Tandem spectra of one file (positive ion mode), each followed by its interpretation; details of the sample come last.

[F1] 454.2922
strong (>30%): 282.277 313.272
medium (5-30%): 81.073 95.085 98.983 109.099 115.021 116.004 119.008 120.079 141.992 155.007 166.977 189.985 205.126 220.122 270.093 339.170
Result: Lipid: LPE 16:0 (C21H44NO7P, [M+H]+). The spectrum gives chain length, not branching or attachment site. tR 6.7 min.
Peaks: 313.272 C19H37O3+ loss of C2H8NO4P; 282.277 C18H36NO+ loss of C3H9O6P; 120.079 C8H10N+; 98.983 H4O4P+; 95.085 C7H11+

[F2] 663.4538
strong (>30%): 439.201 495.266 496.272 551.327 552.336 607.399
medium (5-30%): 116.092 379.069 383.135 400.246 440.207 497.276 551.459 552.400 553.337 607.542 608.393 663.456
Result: C42H63O4P, [M+H]+: Tris(2,4-di-tert-butylphenyl)phosphate or an isomer (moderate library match). CC(C)(C)c1cc(C(C)(C)C)ccc1OP(=O)(Oc1ccc(C(C)(C)C)cc1C(C)(C)C)Oc1ccc(C(C)(C)C)cc1C(C)(C)C. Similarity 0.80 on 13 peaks. tR 8.9 min.
Peaks: 663.456 C42H64O4P+ (precursor); 551.327 C34H48O4P+ loss of C8H16; 495.266 C30H40O4P+ loss of C12H24; 439.201 C26H32O4P+

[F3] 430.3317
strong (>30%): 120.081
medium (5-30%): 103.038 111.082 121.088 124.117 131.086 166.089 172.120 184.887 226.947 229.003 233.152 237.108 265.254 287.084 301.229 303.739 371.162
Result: The ion is C27H44NO3+. tR 8.9 min.
Peaks: 233.152 C15H21O2+ loss of C12H23NO; 131.086 C10H11+; 120.081 C8H10N+; 103.038 C4H7O3+

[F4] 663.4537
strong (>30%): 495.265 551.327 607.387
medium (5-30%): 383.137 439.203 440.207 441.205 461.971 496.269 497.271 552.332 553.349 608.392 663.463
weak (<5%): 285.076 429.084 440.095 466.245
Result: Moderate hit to Tris(2,4-di-tert-butylphenyl)phosphate, CC(C)(C)c1ccc(OP(=O)(Oc2ccc(C(C)(C)C)cc2C(C)(C)C)Oc2ccc(C(C)(C)C)cc2C(C)(C)C)c(C(C)(C)C)c1; C42H63O4P as [M+H]+. The formula is firmer than the structure. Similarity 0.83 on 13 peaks. tR 9.4 min.
Peaks: 607.387 C38H56O4P+ loss of C4H8; 551.327 C34H48O4P+ loss of C8H16; 495.265 C30H40O4P+ loss of C12H24; 439.203 C26H32O4P+; 383.137 C22H24O4P+

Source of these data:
Study organism: Homo sapiens
MS platform: maXis
Preparation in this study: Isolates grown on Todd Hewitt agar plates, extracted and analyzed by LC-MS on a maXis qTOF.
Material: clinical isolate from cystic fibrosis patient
Medium: Todd Hewitt agar
Title: CF Strains Todd Hewitt Agar
Accession: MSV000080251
